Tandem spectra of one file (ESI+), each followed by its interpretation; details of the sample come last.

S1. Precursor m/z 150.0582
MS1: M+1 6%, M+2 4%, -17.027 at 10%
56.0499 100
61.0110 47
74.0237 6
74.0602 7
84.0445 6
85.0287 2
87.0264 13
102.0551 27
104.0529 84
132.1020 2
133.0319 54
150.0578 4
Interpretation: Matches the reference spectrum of Methionine. Formula C5H11NO2S, ion [M+H]+, structure C(CSC)C(N)C(=O)O. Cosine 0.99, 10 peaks. Observed at 476 s. CE 40.

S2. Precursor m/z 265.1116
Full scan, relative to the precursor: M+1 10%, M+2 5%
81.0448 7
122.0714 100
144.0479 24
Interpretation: Composition C12H17N4OS+; not identified further. Observed at 477 s. CE 40.

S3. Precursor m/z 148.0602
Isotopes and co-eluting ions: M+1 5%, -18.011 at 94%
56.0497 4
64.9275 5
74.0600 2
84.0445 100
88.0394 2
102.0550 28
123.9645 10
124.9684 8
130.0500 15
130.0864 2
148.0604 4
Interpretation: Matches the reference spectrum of glutamic acid. Formula C5H9NO4, ion [M+H]+, structure NC(CCC(=O)O)C(=O)O. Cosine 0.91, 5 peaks. Observed at 481 s. CE 40.

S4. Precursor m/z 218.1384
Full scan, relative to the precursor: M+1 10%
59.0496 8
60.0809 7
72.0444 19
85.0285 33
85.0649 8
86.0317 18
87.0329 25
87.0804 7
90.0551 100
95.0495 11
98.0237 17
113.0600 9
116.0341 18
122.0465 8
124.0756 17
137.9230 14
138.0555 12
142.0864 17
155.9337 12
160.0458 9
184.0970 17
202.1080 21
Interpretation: Composition C10H20NO4+; not identified further. Observed at 484 s. CE 40.

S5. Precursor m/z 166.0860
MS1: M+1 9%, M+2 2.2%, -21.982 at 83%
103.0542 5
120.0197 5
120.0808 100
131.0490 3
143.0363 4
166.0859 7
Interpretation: Neutral formula C9H11NO2 ([M+H]+); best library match Phenylalanine, SMILES c1(CC(N)C(=O)O)ccccc1. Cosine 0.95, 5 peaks. Observed at 492 s. CE 40.

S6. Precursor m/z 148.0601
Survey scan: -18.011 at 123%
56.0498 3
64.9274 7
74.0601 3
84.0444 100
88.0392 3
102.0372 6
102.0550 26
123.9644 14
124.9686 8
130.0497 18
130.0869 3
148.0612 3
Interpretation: Putatively glutamic acid (C5H9NO4, [M+H]+): NC(CCC(=O)O)C(=O)O. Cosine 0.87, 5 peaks. Observed at 492 s. CE 40.

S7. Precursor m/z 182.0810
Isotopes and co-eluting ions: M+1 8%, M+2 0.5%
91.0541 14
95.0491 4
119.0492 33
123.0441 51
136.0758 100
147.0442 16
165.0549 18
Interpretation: The precursor loses CH2O2 (formic acid (or H2O + CO)) to 136.0758. Diagnostic: 136.0758 tyrosine immonium. Neutral formula C9H11NO3 ([M+H]+); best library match Tyrosine, SMILES C(N)(Cc1ccc(O)cc1)C(=O)O. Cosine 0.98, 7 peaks. Observed at 499 s. CE 40.

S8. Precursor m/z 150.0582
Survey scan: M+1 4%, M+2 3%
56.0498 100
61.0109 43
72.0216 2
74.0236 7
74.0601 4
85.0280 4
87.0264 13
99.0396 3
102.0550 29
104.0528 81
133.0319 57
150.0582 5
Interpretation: C5H11NO2S, seen as [M+H]+. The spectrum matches Methionine, CSCCC(N)C(=O)O (MSI level 2). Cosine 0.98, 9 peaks. Observed at 501 s. CE 40.

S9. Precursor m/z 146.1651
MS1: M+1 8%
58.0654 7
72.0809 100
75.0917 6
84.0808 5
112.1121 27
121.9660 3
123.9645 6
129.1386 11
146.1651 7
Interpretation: Fragments: 129.1386 C7H17N2+, 72.0809 C4H10N+, 58.0654 C3H8N+. Neutral formula C7H19N3 ([M+H]+); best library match spermidine, SMILES C(CN)CNCCCCN. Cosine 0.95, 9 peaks. Observed at 507 s. CE 40.

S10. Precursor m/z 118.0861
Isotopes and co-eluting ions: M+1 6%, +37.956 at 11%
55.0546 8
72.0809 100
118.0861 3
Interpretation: Peaks explained: 72.0809 C4H10N+, 55.0546 C4H7+. Composition C5H12NO2+; not identified further. Observed at 510 s. CE 40.

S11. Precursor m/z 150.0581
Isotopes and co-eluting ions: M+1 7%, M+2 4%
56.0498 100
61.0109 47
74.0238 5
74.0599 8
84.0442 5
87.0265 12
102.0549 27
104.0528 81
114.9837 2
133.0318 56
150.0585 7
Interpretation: [M+H]+ of Methionine (C5H11NO2S); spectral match. CSCCC(N)C(=O)O. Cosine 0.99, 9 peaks. Observed at 512 s. CE 40.

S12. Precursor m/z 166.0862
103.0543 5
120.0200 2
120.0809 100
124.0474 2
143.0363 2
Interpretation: C9H11NO2, seen as [M+H]+. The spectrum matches Phenylalanine, NC(Cc1ccccc1)C(=O)O (MSI level 2). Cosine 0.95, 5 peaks. Observed at 515 s. CE 40.

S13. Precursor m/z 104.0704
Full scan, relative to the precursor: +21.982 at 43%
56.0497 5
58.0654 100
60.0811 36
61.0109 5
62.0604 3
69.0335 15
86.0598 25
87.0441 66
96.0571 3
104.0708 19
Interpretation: Peaks explained: 87.0441 C4H7O2+, 86.0598 C4H8NO+, 69.0335 C4H5O+, 60.0811 C3H10N+, 58.0654 C3H8N+, 56.0497 C3H6N+. Ion C4H10NO2+, likely [M+H]+ of C4H9NO2; structure open. Observed at 517 s. CE 40.

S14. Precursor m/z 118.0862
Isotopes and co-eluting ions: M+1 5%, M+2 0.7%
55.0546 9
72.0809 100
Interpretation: Peaks explained: 72.0809 C4H10N+, 55.0546 C4H7+. Composition C5H12NO2+; not identified further. Observed at 522 s. CE 40.

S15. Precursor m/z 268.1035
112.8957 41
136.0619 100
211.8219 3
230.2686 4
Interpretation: Composition C10H14N5O4+; not identified further. Observed at 522 s. CE 40.
Candidates for C10H13N5O4 [M+H]+, with the chance of each: Adenosine, Nc1ncnc2c1ncn2C1OC(CO)C(O)C1O (0.27); 2-(hydroxymethyl)-5-(2-imino-1H-purin-9-yl)oxolane-3,4-diol, N=c1nc2c(c[nH]1)ncn2C1OC(CO)C(O)C1O (0.04); 2-(6-aminopurin-9-yl)oxane-3,4,5-triol, Nc1ncnc2c1ncn2C1OCC(O)C(O)C1O (0.03); not listed (0.66)

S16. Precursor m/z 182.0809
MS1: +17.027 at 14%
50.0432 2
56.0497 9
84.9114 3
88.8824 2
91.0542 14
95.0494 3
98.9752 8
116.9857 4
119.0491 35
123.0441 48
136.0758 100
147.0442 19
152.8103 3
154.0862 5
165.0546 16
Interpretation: Level 2: Tyrosine | C9H11NO3 | [M+H]+ | NC(Cc1ccc(O)cc1)C(=O)O. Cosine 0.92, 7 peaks. Observed at 524 s. CE 40.

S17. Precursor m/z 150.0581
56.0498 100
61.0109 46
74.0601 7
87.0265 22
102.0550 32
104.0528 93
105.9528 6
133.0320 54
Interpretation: Main product ions: 104.0528 C4H10NS+, 56.0498 C3H6N+. Level 2: Methionine | C5H11NO2S | [M+H]+ | NC(CCSC)C(=O)O. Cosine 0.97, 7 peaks. Observed at 525 s. CE 40.

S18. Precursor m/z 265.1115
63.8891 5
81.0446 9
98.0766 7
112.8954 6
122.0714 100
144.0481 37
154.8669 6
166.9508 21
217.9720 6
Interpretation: Composition C12H17N4OS+; not identified further. Class: Diazines. Observed at 525 s. CE 40.

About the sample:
Species: Mus musculus
Acquired on: Thermo Q Exactive Plus Orbitrap
Genotype: wild type
Treatment: IL-4
Material: bone marrow-derived macrophages
Dose: 20 ng/mL
Time: 16 hours
Sample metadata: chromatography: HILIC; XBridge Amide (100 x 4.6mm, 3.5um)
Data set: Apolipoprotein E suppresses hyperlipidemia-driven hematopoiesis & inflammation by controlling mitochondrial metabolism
